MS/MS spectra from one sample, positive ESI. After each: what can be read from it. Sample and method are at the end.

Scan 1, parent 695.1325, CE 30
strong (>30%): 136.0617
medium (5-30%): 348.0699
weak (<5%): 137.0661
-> Ion formula C20H29N10O14P2+; adduct and structure open. Likely class: Purine nucleotides. Confidence 0.99. tR 2.0 min.
Structure candidates for C10H14N5O7P [2M+H]+, most likely first: 0.30 adenosine 5'-monophosphate, Nc1ncnc2c1ncn2C1OC(COP(=O)(O)O)C(O)C1O; 0.70 not listed

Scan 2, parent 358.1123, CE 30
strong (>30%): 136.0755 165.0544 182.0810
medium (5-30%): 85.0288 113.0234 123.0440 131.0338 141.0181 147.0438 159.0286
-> Ion formula C15H20NO9+; adduct and structure open. Likely class: Carboxylic acids and derivatives. Confidence 1.00. tR 2.0 min.
Annotated peaks: 85.0288 C4H5O2+; 113.0234 C5H5O3+; 123.0440 C7H7O2+; 131.0338 C5H7O4+; 136.0755 C8H10NO+; 141.0181 C6H5O4+; 147.0438 C9H7O2+; 159.0286 C6H7O5+; 165.0544 C9H9O3+; 182.0810 C9H12NO3+

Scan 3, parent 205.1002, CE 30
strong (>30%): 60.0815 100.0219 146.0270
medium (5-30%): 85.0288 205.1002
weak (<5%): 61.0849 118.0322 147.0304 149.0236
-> Tentative composition C8H17N2O2S+. Likely class: Carboxylic acids and derivatives. Confidence 0.69. tR 2.1 min.
Structure candidates for C8H17N2O2S [M]+, most likely first: 0.17 C[N+](C)(C)CC1NC(C(=O)O)CS1 (in silico); 0.83 not listed
Annotated peaks: 60.0815 C3H10N+; 85.0288 C4H5O2+; 100.0219 C4H6NS+; 118.0322 C4H8NOS+; 146.0270 C5H8NO2S+; 205.1002 C8H17N2O2S+ precursor

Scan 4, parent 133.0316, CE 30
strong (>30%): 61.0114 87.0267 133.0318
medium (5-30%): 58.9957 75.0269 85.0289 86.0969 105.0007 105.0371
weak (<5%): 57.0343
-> Ion formula C5H9O2S+; adduct and structure open. Likely class: Lactones. Confidence 1.00. tR 2.1 min.
Annotated peaks: 57.0343 C3H5O+; 58.9957 C2H3S+; 61.0114 C2H5S+; 75.0269 C3H7S+; 85.0289 C4H5O2+; 87.0267 C4H7S+; 105.0007 C3H5O2S+; 105.0371 C4H9OS+; 133.0318 C5H9O2S+ precursor

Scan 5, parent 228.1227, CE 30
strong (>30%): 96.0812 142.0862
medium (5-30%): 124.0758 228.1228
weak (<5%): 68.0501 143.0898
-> Ion formula C11H18NO4+; adduct and structure open. Confidence 1.00. tR 2.1 min.
Annotated peaks: 96.0812 C6H10N+; 124.0758 C7H10NO+; 142.0862 C7H12NO2+; 228.1228 C11H18NO4+ precursor

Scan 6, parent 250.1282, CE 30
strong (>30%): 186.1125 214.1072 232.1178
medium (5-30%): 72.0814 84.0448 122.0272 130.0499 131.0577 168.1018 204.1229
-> Likely formula C10H19NO6 ([M+H]+, ion C10H20NO6+). Likely class: Carboxylic acids and derivatives. Confidence 0.97. tR 2.1 min.
Structure candidates for C10H19NO6 [M+H]+, most likely first: 0.14 CC(C)C(NCC1(O)OCC(O)C1O)C(=O)O (in silico); 0.13 CC(C)C(NCC(=O)C(O)C(O)CO)C(=O)O; 0.04 O=C(O)CCCCNCC1(O)OCC(O)C1O; 0.69 not listed
Annotated peaks: 72.0814 C4H10N+; 84.0448 C4H6NO+; 130.0499 C5H8NO3+; 168.1018 C9H14NO2+; 186.1125 C9H16NO3+; 204.1229 C9H18NO4+; 214.1072 C10H16NO4+; 232.1178 C10H18NO5+

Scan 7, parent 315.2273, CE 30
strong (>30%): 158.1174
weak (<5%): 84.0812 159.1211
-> Ion formula C16H31N2O4+; adduct and structure open. Confidence 0.97. tR 2.1 min.
Annotated peaks: 158.1174 C8H16NO2+

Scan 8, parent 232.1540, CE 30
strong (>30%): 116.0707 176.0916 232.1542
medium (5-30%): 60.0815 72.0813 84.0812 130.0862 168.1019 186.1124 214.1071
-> Ion formula C11H22NO4+; adduct and structure open. Likely class: Carboxylic acids and derivatives. Confidence 0.99. tR 2.1 min.
Annotated peaks: 60.0815 C3H10N+; 72.0813 C4H10N+; 84.0812 C5H10N+; 116.0707 C5H10NO2+; 130.0862 C6H12NO2+; 168.1019 C9H14NO2+; 176.0916 C7H14NO4+; 186.1124 C9H16NO3+; 232.1542 C11H22NO4+ precursor

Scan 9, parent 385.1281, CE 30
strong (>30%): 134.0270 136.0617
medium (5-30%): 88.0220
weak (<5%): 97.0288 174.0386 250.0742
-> Neutral formula C14H20N6O5S ([M+H]+); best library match S-adenosylhomocysteine, SMILES Nc1ncnc2c1ncn2C1OC(CSCCC(N)C(=O)O)C(O)C1O. Class: 5-deoxyribonucleosides. tR 2.1 min.
Annotated peaks: 88.0220 C3H6NS+; 97.0288 C5H5O2+; 134.0270 C4H8NO2S+ (*SCCC(N)C(=O)O); 250.0742 C9H16NO5S+ (*C1OC(CSCCC(N)C(=O)O)C(O)C1O)

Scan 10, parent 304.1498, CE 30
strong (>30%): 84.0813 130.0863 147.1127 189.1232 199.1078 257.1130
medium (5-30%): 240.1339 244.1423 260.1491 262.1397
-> Likely formula C12H21N3O6 ([M+H]+, ion C12H22N3O6+). Likely class: Carboxylic acids and derivatives. Confidence 0.95. tR 2.1 min.
Annotated peaks: 84.0813 C5H10N+; 130.0863 C6H12NO2+; 147.1127 C6H15N2O2+; 189.1232 C8H17N2O3+; 199.1078 C9H15N2O3+; 240.1339 C11H18N3O3+; 257.1130 C11H17N2O5+; 262.1397 C10H20N3O5+

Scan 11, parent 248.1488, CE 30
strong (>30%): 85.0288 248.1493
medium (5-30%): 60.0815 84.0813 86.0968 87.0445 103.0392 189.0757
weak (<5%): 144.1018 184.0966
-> acylcarnitine; CAR 4:0;O; C11H21NO5; [M+H]+. Only the carbons, unsaturation and extra oxygens of the chain are known. tR 2.1 min.
Annotated peaks: 60.0815 C3H10N+; 84.0813 C5H10N+; 85.0288 C4H5O2+; 86.0968 C5H12N+; 87.0445 C4H7O2+; 103.0392 C4H7O3+; 144.1018 C7H14NO2+; 184.0966 C9H14NO3+; 189.0757 C8H13O5+; 248.1493 C11H22NO5+ precursor

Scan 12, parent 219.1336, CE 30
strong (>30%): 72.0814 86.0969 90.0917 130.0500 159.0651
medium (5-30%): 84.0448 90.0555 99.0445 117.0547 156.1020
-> Likely formula C9H18N2O4 ([M+H]+, ion C9H19N2O4+). Likely class: Carboxylic acids and derivatives. Confidence 0.84. tR 2.1 min.
Annotated peaks: 72.0814 C4H10N+; 84.0448 C4H6NO+; 86.0969 C5H12N+; 90.0555 C3H8NO2+; 90.0917 C4H12NO+; 99.0445 C5H7O2+; 117.0547 C5H9O3+; 130.0500 C5H8NO3+; 156.1020 C8H14NO2+; 159.0651 C7H11O4+

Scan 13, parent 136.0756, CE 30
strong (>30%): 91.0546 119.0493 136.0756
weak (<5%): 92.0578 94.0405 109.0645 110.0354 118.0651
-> Ion formula C8H10NO+; adduct and structure open. Confidence 1.00. tR 2.1 min.
Annotated peaks: 91.0546 C7H7+; 119.0493 C8H7O+; 136.0756 C8H10NO+ precursor

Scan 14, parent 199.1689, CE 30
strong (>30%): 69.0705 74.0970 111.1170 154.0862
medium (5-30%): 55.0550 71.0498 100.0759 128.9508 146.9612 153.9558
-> Ion formula C12H23O2+; adduct and structure open. Confidence 0.94. tR 2.1 min.
Annotated peaks: 55.0550 C4H7+; 69.0705 C5H9+; 71.0498 C4H7O+; 111.1170 C8H15+

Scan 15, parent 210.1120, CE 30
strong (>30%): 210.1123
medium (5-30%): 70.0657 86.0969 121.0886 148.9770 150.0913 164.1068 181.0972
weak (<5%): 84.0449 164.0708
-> Ion formula C11H16NO3+; adduct and structure open. Confidence 0.98. tR 2.2 min.
Annotated peaks: 70.0657 C4H8N+; 84.0449 C4H6NO+; 86.0969 C5H12N+; 121.0886 C8H11N+•; 150.0913 C9H12NO+; 164.0708 C9H10NO2+; 164.1068 C10H14NO+; 210.1123 C11H16NO3+ precursor

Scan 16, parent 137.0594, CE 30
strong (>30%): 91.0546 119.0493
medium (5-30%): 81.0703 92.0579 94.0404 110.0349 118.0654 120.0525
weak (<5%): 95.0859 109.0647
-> Likely formula C8H8O2 ([M+H]+, ion C8H9O2+). Confidence 0.79. tR 2.2 min.
Structure candidates for C8H8O2 [M+H]+, most likely first: 0.16 3,4-Dihydroxystyrene, C=Cc1ccc(O)c(O)c1; 0.04 2-hydroxy-3-methylcyclohepta-2,4,6-trien-1-one, Cc1ccccc(=O)c1O; 0.03 2'-Hydroxyacetophenone, CC(=O)c1ccccc1O; 0.03 Phenylacetic acid, O=C(O)Cc1ccccc1; 0.74 not listed
Annotated peaks: 81.0703 C6H9+; 91.0546 C7H7+; 109.0647 C7H9O+; 119.0493 C8H7O+

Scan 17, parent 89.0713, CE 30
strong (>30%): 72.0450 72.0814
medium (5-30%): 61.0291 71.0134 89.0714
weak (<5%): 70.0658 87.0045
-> Likely formula C3H8N2O ([M+H]+, ion C3H9N2O+). Confidence 0.95. tR 2.2 min.
Structure candidates for C3H8N2O [M+H]+, most likely first: 0.29 beta-alaninamide, NCCC(N)=O; 0.08 1,1-Dimethylurea, CN(C)C(N)=O; 0.63 not listed
Annotated peaks: 72.0450 C3H6NO+; 89.0714 C3H9N2O+ precursor

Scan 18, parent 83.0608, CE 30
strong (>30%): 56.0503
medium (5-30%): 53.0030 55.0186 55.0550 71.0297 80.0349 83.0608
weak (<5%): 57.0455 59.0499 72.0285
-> Unknown. tR 2.2 min.

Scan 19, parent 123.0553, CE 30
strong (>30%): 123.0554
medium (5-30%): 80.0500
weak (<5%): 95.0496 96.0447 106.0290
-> [M+H]+ of C6H6N2O: Nicotinamide, NC(=O)c1cccnc1. Likely class: Pyridines and derivatives. Confidence 0.91. tR 2.2 min.
Structure candidates for C6H6N2O [M+H]+, most likely first: 0.91 Nicotinamide, NC(=O)c1cccnc1; 0.09 not listed
Annotated peaks: 80.0500 C5H6N+; 96.0447 C5H6NO+; 106.0290 C6H4NO+; 123.0554 C6H7N2O+ precursor

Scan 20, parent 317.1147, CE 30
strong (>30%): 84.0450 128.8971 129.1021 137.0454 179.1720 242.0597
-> Not annotated. tR 2.2 min.

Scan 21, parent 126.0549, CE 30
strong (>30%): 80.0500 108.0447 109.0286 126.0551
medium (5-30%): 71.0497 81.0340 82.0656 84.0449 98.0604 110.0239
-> Ion formula C6H8NO2+; adduct and structure open. Confidence 0.99. tR 2.2 min.
Annotated peaks: 71.0497 C4H7O+; 80.0500 C5H6N+; 81.0340 C5H5O+; 82.0656 C5H8N+; 84.0449 C4H6NO+; 98.0604 C5H8NO+; 108.0447 C6H6NO+; 109.0286 C6H5O2+; 110.0239 C5H4NO2+; 126.0551 C6H8NO2+ precursor

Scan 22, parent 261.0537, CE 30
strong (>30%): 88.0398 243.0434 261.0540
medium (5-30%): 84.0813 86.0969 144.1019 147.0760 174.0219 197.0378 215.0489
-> Ion formula C9H13N2O5S+; adduct and structure open. Likely class: Carboxylic acids and derivatives. Confidence 1.00. tR 2.3 min.
Annotated peaks: 84.0813 C5H10N+; 88.0398 C3H6NO2+; 147.0760 C5H11N2O3+; 174.0219 C6H8NO3S+; 197.0378 C8H9N2O2S+; 215.0489 C8H11N2O3S+; 243.0434 C9H11N2O4S+; 261.0540 C9H13N2O5S+ precursor

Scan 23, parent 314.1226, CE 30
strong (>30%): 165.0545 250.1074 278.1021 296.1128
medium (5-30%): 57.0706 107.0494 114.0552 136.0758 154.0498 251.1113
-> Likely formula C14H19NO7 ([M+H]+, ion C14H20NO7+). Likely class: Carboxylic acids and derivatives. Confidence 0.99. tR 2.3 min.
Structure candidates for C14H19NO7 [M+H]+, most likely first: 0.08 O=C(O)C(Cc1ccc(O)cc1)NCC1(O)OCC(O)C1O (in silico); 0.04 O=C(O)C(Cc1ccc(O)cc1)NCC(=O)C(O)C(O)CO (in silico); 0.88 not listed
Annotated peaks: 57.0706 C4H9+; 107.0494 C7H7O+; 114.0552 C5H8NO2+; 136.0758 C8H10NO+; 154.0498 C7H8NO3+; 165.0545 C9H9O3+; 250.1074 C13H16NO4+; 278.1021 C14H16NO5+; 296.1128 C14H18NO6+

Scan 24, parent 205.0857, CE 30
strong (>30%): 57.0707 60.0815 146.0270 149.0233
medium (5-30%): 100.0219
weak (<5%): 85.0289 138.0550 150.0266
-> Ion formula C12H13O3+; adduct and structure open. Confidence 0.99. tR 2.4 min.
Structure candidates for C12H14O4 [M+H-H2O]+, most likely first: 0.17 Monobutyl phthalate, CCCCOC(=O)c1ccccc1C(=O)O; 0.83 not listed
Annotated peaks: 57.0707 C4H9+; 85.0289 C4H5O2+; 149.0233 C8H5O3+

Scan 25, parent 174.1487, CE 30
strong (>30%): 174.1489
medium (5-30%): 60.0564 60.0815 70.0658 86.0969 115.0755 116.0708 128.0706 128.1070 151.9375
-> Ion formula C9H20NO2+; adduct and structure open. Confidence 0.99. tR 2.4 min.
Structure candidates for C9H20NO2 [M]+, most likely first: 0.38 [(2R)-2-hydroxy-4-oxohexyl]-trimethylazanium, CCC(=O)CC(O)C[N+](C)(C)C; 0.07 Muscarine, CC1OC(C[N+](C)(C)C)CC1O; 0.55 not listed
Annotated peaks: 60.0815 C3H10N+; 70.0658 C4H8N+; 86.0969 C5H12N+; 115.0755 C6H11O2+; 116.0708 C5H10NO2+; 128.1070 C7H14NO+; 174.1489 C9H20NO2+ precursor

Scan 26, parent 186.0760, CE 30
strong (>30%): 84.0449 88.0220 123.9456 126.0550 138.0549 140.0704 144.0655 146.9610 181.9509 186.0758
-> Ion formula C8H12NO4+; adduct and structure open. Confidence 1.00. tR 2.4 min.
Structure candidates, most likely first: 0.12 N-Acetyl-D-Mannosamine, CC(=O)NC(C=O)C(O)C(O)C(O)CO as [M+H-2H2O]+; 0.11 CC(=O)NC1C2OCC(O2)C(O)C1O as [M+H-H2O]+; 0.10 N-acetylglucosamine, CC(=O)NC1C(O)OC(CO)C(O)C1O as [M+H-2H2O]+; 0.67 not listed
Annotated peaks: 84.0449 C4H6NO+; 126.0550 C6H8NO2+; 138.0549 C7H8NO2+; 140.0704 C7H10NO2+; 144.0655 C6H10NO3+; 186.0758 C8H12NO4+ precursor

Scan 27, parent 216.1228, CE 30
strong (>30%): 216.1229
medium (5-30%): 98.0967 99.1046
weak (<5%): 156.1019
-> Ion formula C10H18NO4+; adduct and structure open. Confidence 0.98. tR 2.4 min.
Structure candidates for C10H17NO4 [M+H]+, most likely first: 0.14 2-[1-(4-methylpiperidin-1-yl)oxyethenoxy]acetic acid, C=C(OCC(=O)O)ON1CCC(C)CC1; 0.86 not listed
Annotated peaks: 98.0967 C6H12N+; 156.1019 C8H14NO2+; 216.1229 C10H18NO4+ precursor

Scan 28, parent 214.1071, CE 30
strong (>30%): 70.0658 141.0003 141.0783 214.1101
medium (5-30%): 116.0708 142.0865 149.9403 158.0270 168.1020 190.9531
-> Likely formula C10H15NO4 ([M+H]+, ion C10H16NO4+). Likely class: Carboxylic acids and derivatives. Confidence 0.94. tR 2.4 min.
Annotated peaks: 70.0658 C4H8N+; 116.0708 C5H10NO2+; 142.0865 C7H12NO2+; 168.1020 C9H14NO2+; 214.1101 C10H16NO4+ precursor

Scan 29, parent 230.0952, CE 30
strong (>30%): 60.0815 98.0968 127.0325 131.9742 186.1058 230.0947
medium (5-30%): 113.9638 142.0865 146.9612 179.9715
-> Ion formula C9H16N3O2S+; adduct and structure open. Likely class: Carboxylic acids and derivatives. Confidence 0.99. tR 2.5 min.
Annotated peaks: 60.0815 C3H10N+; 98.0968 C6H12N+; 113.9638 C3NO2S+; 127.0325 C5H7N2S+; 142.0865 C7H12NO2+; 186.1058 C8H16N3S+; 230.0947 C9H16N3O2S+ precursor

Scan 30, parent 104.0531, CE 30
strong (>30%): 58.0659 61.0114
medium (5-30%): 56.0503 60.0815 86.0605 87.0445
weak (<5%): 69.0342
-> Ion formula C4H10NS+; adduct and structure open. Possibly formed in the source. Confidence 1.00. tR 2.5 min.
Annotated peaks: 56.0503 C3H6N+; 58.0659 C3H8N+; 60.0815 C3H10N+; 61.0114 C2H5S+

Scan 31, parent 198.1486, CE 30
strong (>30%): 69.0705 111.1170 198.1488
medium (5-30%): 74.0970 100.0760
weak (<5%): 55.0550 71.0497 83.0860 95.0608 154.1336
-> Tentative composition C11H20NO2+. Confidence 0.63. tR 2.5 min.
Annotated peaks: 55.0550 C4H7+; 69.0705 C5H9+; 71.0497 C4H7O+; 74.0970 C4H12N+; 83.0860 C6H11+; 100.0760 C5H10NO+; 111.1170 C8H15+; 198.1488 C11H20NO2+ precursor

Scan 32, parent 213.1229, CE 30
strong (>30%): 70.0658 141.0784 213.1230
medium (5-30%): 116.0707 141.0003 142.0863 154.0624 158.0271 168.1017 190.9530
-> Likely formula C10H16N2O3 ([M+H]+, ion C10H17N2O3+). Likely class: Carboxylic acids and derivatives. Confidence 0.97. tR 2.5 min.
Structure candidates for C10H16N2O3 [M+H]+, most likely first: 0.40 Pro-Pro, O=C(O)C1CCCN1C(=O)C1CCCN1; 0.60 not listed
Annotated peaks: 70.0658 C4H8N+; 116.0707 C5H10NO2+; 142.0863 C7H12NO2+; 154.0624 C8H10O3+•; 168.1017 C9H14NO2+; 213.1230 C10H17N2O3+ precursor

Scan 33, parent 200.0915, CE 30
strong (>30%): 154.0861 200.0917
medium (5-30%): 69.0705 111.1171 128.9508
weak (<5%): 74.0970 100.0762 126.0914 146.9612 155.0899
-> Ion formula C9H14NO4+; adduct and structure open. Likely class: Carboxylic acids and derivatives. Confidence 0.99. tR 2.5 min.
Annotated peaks: 69.0705 C5H9+; 154.0861 C8H12NO2+; 200.0917 C9H14NO4+ precursor

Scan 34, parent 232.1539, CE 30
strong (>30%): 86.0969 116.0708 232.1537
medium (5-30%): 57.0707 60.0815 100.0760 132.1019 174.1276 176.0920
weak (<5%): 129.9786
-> Ion formula C11H22NO4+; adduct and structure open. Likely class: Carboxylic acids and derivatives. Confidence 0.99. tR 2.6 min.
Annotated peaks: 57.0707 C4H9+; 60.0815 C3H10N+; 86.0969 C5H12N+; 100.0760 C5H10NO+; 116.0708 C5H10NO2+; 132.1019 C6H14NO2+; 176.0920 C7H14NO4+; 232.1537 C11H22NO4+ precursor

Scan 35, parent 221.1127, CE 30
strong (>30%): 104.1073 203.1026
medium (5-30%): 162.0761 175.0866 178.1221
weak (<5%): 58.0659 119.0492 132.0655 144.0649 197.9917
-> Likely formula C8H16N2O5 ([M+H]+, ion C8H17N2O5+). Confidence 0.84. tR 2.6 min.
Structure candidates for C8H16N2O5 [M+H]+, most likely first: 0.08 5-amino-2-(2,3-dihydroxypropylamino)-5-oxopentanoic acid, NC(=O)CCC(NCC(O)CO)C(=O)O; 0.06 CC(NC(CCC(N)=O)C(=O)O)C(O)O; 0.86 not listed
Annotated peaks: 58.0659 C3H8N+; 104.1073 C5H14NO+; 144.0649 C6H10NO3+; 162.0761 C6H12NO4+; 203.1026 C8H15N2O4+

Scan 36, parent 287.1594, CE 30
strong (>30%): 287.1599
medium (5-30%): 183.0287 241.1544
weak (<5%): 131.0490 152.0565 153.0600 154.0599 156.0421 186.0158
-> Unassigned. tR 2.7 min.

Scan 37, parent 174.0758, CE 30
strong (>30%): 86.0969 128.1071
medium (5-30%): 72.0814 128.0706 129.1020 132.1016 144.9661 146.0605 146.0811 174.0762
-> Ion formula C7H12NO4+; adduct and structure open. Confidence 0.98. tR 2.7 min.
Annotated peaks: 72.0814 C4H10N+; 86.0969 C5H12N+; 128.0706 C6H10NO2+; 146.0811 C6H12NO3+; 174.0762 C7H12NO4+ precursor

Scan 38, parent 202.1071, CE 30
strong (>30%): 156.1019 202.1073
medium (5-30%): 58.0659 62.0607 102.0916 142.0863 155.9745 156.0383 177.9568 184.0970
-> Ion formula C9H16NO4+; adduct and structure open. Confidence 1.00. tR 2.8 min.
Annotated peaks: 58.0659 C3H8N+; 62.0607 C2H8NO+; 102.0916 C5H12NO+; 142.0863 C7H12NO2+; 156.1019 C8H14NO2+; 184.0970 C9H14NO3+; 202.1073 C9H16NO4+ precursor

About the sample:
Source: Mus musculus
Acquired on: Thermo Q Exactive Orbitrap
Run details: time: day 21 after surgery; treatment: sham surgery; method: positive mode; material: kidney; strain: C57BL/6
Title: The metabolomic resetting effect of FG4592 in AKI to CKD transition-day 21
